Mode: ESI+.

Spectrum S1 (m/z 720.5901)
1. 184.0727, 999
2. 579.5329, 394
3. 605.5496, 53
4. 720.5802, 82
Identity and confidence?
ether phosphatidylcholine; PC O-32:0; C40H82NO7P; [M+H]+.
Peaks: 184.0727 C5H15NO4P+; 579.5329 C37H71O4+; 605.5496 C39H73O4+; 720.5802 C40H83NO7P+ precursor

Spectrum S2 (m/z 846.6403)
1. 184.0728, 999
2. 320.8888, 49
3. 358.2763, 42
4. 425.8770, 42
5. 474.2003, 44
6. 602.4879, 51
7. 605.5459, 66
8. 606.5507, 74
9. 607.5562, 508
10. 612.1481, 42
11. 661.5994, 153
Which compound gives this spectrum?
Level 3: PC O-42:7 | C50H88NO7P | [M+H]+. Sum composition; the individual chains are not resolved.
Peaks: 184.0728 C5H15NO4P+; 602.4879 C34H69NO5P+; 605.5459 C39H73O4+

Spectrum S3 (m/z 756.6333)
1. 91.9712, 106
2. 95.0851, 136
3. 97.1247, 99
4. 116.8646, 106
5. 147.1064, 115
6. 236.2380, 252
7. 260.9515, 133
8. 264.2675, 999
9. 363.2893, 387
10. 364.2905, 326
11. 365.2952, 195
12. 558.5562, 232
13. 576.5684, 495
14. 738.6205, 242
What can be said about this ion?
Lipid: HexCer 18:1;O2/20:0 (C44H85NO8, [M+H]+).
Peaks: 95.0851 C7H11+; 264.2675 C18H34N+; 363.2893 C23H39O3+; 558.5562 C38H72NO+; 576.5684 C38H74NO2+; 738.6205 C44H84NO7+

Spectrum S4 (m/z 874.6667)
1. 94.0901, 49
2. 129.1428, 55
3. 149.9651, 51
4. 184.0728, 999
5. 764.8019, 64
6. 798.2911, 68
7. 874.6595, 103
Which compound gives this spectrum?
[M+H]+ of PC O-44:7, C52H92NO7P (rule-based lipid annotation).
Peaks: 184.0728 C5H15NO4P+; 874.6595 C52H93NO7P+ precursor

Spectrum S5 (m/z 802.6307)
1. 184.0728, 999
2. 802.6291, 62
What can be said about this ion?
Likely formula C45H88NO8P ([M+H]+, ion C45H89NO8P+). Likely class: Glycerophospholipids. Confidence 1.00.
Peaks: 184.0728 C5H15NO4P+; 802.6291 C45H89NO8P+ precursor

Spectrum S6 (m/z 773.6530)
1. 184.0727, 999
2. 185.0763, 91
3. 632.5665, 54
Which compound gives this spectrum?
Lipid SM 39:1;O2 (C44H89N2O6P, [M+H]+); chains and positions are not fixed. Confidence 0.97.
Peaks: 184.0727 C5H15NO4P+

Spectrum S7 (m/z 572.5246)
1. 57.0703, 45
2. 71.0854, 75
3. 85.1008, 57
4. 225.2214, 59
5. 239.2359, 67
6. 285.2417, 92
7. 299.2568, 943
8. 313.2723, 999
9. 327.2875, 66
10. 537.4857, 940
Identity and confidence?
DG 15:0_16:0, C34H66O5, [M+NH4]+; diacylglycerol by its class-specific fragments.
Peaks: 57.0703 C4H9+; 71.0854 C5H11+; 85.1008 C6H13+; 225.2214 C15H29O+; 239.2359 C16H31O+; 285.2417 C17H33O3+; 299.2568 C18H35O3+; 313.2723 C19H37O3+; 327.2875 C20H39O3+; 537.4857 C34H65O4+

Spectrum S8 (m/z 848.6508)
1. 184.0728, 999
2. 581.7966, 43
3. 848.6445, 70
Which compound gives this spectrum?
[M+H]+ of PC O-42:6, C50H90NO7P (rule-based lipid annotation).
Peaks: 184.0728 C5H15NO4P+; 848.6445 C50H91NO7P+ precursor

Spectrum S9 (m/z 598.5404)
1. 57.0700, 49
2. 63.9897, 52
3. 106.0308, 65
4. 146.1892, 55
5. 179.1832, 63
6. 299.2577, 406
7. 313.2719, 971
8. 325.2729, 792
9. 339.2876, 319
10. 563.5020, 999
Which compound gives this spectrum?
diacylglycerol; DG 33:1; C36H68O5; [M+NH4]+.
Peaks: 57.0700 C4H9+; 299.2577 C18H35O3+; 313.2719 C19H37O3+; 325.2729 C20H37O3+; 339.2876 C21H39O3+; 563.5020 C36H67O4+

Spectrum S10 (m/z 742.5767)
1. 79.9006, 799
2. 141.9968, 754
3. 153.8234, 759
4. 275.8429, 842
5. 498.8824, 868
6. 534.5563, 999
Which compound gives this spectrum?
No annotation.

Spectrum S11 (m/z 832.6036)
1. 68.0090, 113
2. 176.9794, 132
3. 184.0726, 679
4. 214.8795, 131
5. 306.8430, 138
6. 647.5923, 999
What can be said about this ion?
PS 39:1, C45H86NO10P, [M+H]+; phosphatidylserine by its class-specific fragments. Sum composition; the individual chains are not resolved.
Peaks: 176.9794 CH6O8P+; 647.5923 C42H79O4+

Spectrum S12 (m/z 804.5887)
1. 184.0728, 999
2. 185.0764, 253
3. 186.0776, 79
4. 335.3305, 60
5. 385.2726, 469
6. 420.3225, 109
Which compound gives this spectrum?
Composition C47H83NO7P+; not identified further. Likely class: Glycerophospholipids. Confidence 0.98.
Peaks: 184.0728 C5H15NO4P+; 335.3305 C23H43O+; 385.2726 C25H37O3+

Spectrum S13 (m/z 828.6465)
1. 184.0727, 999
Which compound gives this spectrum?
Composition C47H91NO8P+; not identified further. Likely class: Glycerophospholipids. Confidence 0.96.
Peaks: 184.0727 C5H15NO4P+

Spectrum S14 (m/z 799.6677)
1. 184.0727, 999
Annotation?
sphingomyelin; SM 41:2;O2; C46H91N2O6P; [M+H]+. Only the total of carbons and double bonds is known.
Peaks: 184.0727 C5H15NO4P+

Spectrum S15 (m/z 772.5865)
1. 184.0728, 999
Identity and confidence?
Ion formula probably C43H83NO8P+.
Peaks: 184.0728 C5H15NO4P+

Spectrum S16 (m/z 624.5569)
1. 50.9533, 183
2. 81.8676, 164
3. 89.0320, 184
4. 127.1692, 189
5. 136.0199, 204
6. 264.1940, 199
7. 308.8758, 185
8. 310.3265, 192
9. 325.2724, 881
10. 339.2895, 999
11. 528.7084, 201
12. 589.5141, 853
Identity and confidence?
Level 3: DG 17:1_18:1 | C38H70O5 | [M+NH4]+. Chain lengths come from the fragments; sn-positions and double-bond positions are open.
Peaks: 264.1940 C16H26NO2+; 325.2724 C20H37O3+; 339.2895 C21H39O3+; 589.5141 C38H69O4+

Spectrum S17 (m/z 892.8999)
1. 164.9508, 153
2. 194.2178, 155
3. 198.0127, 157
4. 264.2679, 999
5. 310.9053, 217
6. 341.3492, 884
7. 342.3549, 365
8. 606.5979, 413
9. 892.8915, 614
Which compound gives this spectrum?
Unassigned.

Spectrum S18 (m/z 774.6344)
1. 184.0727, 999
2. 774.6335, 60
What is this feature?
Lipid PC O-36:1 (C44H88NO7P, [M+H]+); chains and positions are not fixed. Confidence 0.99.
Peaks: 184.0727 C5H15NO4P+; 774.6335 C44H89NO7P+ precursor

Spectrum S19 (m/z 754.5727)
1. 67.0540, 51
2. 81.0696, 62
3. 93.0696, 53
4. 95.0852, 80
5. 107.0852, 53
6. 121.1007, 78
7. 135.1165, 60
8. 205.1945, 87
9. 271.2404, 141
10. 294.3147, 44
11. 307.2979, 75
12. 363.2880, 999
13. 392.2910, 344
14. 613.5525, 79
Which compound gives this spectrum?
Likely formula C43H80NO7P ([M+H]+, ion C43H81NO7P+). Likely class: Glycerophospholipids. Confidence 0.97.
Peaks: 67.0540 C5H7+; 81.0696 C6H9+; 93.0696 C7H9+; 95.0852 C7H11+; 107.0852 C8H11+; 121.1007 C9H13+; 135.1165 C10H15+; 205.1945 C15H25+; 271.2404 C20H31+; 294.3147 C20H40N+; 307.2979 C21H39O+; 363.2880 C23H39O3+; 392.2910 C20H43NO4P+; 613.5525 C41H73O3+

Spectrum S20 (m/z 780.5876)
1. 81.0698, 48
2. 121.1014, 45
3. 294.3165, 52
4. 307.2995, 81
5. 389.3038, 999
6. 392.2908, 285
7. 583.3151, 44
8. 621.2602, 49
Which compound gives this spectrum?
Composition C45H83NO7P+; not identified further. Likely class: Glycerophospholipids. Confidence 1.00.
Peaks: 81.0698 C6H9+; 121.1014 C9H13+; 307.2995 C21H39O+; 389.3038 C25H41O3+; 392.2908 C20H43NO4P+

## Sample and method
Species: Homo sapiens
Acquired on: Thermo Q Exactive Orbitrap
Study design: Lipidomics of CWR22res prostate cancer cells comparing empty-vector control with THEM6 overexpression. Part of a study of how THEM6 shapes lipid remodelling, especially ether lipids, in castration-resistant prostate cancer. Each line was run in three biological replicates with three injection sets.
Sample metadata: material: prostate cancer cells; strain: CWR22res; genotype: THEM6 overexpression; extract: butanol-methanol 1:1; condition: CWR22res_T6_OE
Dataset: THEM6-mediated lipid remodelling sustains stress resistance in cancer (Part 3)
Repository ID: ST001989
